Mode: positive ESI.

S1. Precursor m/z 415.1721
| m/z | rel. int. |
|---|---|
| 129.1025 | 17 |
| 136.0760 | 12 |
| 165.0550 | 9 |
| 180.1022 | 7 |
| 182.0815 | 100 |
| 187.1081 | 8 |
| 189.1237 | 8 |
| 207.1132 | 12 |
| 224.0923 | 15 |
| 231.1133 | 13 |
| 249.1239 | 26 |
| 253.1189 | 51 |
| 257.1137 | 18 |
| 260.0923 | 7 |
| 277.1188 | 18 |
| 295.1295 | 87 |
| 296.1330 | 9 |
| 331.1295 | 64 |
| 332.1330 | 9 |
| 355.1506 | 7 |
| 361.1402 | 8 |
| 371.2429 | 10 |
C18H27N2O9+; most likely C18H26N2O9 as [M+H]+. No structure assigned. Estimated probability 0.97. tR 38 s.

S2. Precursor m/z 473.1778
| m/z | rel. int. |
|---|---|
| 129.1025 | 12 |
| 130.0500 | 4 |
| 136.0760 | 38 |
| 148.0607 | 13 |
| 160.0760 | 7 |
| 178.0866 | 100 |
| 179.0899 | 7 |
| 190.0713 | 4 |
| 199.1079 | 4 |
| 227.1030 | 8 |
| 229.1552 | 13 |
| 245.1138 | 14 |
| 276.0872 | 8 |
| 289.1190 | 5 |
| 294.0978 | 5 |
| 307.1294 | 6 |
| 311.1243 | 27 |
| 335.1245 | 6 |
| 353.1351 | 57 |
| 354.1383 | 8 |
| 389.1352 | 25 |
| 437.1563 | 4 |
C20H29N2O11+; most likely C20H28N2O11 as [M+H]+. No structure assigned. Estimated probability 0.98. tR 38 s.

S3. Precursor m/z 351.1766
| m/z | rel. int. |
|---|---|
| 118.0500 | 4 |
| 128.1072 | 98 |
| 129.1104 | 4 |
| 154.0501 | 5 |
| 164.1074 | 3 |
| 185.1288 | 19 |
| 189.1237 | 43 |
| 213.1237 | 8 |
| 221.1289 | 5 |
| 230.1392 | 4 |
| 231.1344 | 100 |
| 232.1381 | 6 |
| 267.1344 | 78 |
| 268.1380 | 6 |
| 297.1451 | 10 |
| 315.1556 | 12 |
Peaks explained: 315.1556 C14H23N2O6+, 267.1344 C13H19N2O4+, 231.1344 C10H19N2O4+, 189.1237 C8H17N2O3+, 185.1288 C9H17N2O2+, 128.1072 C7H14NO+. C14H27N2O8+; most likely C14H26N2O8 as [M+H]+. No structure assigned. Estimated probability 1.00. tR 39 s.

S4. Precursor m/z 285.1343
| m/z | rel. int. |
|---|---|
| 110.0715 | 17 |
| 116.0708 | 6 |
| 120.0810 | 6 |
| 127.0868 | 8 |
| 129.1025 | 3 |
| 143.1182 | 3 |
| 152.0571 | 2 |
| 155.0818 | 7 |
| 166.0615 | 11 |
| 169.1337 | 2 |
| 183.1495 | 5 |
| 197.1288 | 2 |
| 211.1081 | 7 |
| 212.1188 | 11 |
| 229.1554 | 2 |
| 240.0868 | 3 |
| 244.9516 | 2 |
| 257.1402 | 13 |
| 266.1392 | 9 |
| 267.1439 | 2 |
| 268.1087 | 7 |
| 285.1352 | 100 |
Tentative composition C15H17N4O2+. Estimated probability 0.55. tR 54 s.
Ranked candidates: CYCLO(-HIS-PHE), O=C1NC(Cc2cnc[nH]2)C(=O)NC1Cc1ccccc1 as [M+H]+ (27%) | Phe-his, NC(Cc1ccccc1)C(=O)NC(Cc1cnc[nH]1)C(=O)O as [M+H-H2O]+ (9%) | none of these (64%)

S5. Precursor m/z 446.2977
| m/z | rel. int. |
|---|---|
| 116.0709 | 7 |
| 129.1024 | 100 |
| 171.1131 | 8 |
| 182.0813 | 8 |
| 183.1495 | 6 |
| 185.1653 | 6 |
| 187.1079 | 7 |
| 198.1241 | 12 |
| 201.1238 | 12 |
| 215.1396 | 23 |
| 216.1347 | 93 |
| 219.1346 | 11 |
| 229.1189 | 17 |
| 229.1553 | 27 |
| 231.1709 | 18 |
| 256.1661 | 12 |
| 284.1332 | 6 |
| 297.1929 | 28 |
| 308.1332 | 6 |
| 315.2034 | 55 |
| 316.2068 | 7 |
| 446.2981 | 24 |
Assigned ions: 315.2034 C14H27N4O4+, 216.1347 C9H18N3O3+. C20H40N5O6+; most likely C20H39N5O6 as [M+H]+. No structure assigned. Estimated probability 0.97. tR 43 s.

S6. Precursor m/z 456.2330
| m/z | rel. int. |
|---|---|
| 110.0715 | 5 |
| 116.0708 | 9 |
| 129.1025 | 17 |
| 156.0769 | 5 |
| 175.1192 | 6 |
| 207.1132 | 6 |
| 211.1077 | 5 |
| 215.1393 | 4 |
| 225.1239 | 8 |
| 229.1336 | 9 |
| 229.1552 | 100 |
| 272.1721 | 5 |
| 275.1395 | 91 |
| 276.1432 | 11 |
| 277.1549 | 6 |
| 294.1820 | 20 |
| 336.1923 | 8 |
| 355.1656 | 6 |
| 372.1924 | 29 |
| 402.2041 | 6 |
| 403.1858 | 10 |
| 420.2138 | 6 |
C21H34N3O8+; most likely C21H33N3O8 as [M+H]+. No structure assigned. Estimated probability 0.97. tR 51 s.

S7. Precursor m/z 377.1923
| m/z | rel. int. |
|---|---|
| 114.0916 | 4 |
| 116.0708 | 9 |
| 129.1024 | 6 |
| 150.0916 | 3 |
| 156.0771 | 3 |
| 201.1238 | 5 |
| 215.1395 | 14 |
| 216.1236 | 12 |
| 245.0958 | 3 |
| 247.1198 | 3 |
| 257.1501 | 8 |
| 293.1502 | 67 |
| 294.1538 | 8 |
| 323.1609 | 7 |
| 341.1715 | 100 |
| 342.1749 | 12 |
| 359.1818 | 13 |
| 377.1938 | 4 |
Fragment formulas: 359.1818 C16H27N2O7+, 341.1715 C16H25N2O6+, 293.1502 C15H21N2O4+, 215.1395 C10H19N2O3+. C16H29N2O8+; most likely C16H28N2O8 as [M+H]+. No structure assigned. Estimated probability 0.86. tR 42 s.
Ranked candidates for C16H28N2O8 [M+H]+: CC(C)C(NCC(=O)C(O)C(O)C(O)CO)C(=O)N1CCCC1C(=O)O (in silico) (12%) | none of these (88%)

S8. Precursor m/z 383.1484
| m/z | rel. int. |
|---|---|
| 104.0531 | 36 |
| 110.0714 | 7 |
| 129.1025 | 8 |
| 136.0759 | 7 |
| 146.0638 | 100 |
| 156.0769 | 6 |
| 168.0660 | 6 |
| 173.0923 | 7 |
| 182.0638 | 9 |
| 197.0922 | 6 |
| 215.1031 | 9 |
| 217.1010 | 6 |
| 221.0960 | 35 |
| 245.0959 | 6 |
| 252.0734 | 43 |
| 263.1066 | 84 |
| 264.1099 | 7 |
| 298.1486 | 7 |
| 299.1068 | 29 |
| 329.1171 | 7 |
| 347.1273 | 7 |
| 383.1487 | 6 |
C14H27N2O8S+; most likely C14H26N2O8S as [M+H]+. No structure assigned. Class: Carboxylic acids and derivatives. Estimated probability 0.97. tR 44 s.

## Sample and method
Species: Bacillus sp. BK100
MS platform: Q Exactive
Preparation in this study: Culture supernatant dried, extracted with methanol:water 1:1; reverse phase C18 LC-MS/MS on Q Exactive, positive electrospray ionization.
Study design: Bacterial isolates from Populus trees were each grown in R2A medium, and their culture supernatants were profiled by LC-MS/MS. The study surveys the metabolite output of 153 isolates, with culture medium blanks as controls.
This injection: strain: Bacillus sp. BK100; material: culture supernatant; extract: methanol-water (1:1); method: C18 reverse phase, positive mode, Q Exactive; medium: R2A
Data set: Populus trees 153 microbial isolates
Keywords: Populus tree, Plant-microbiome
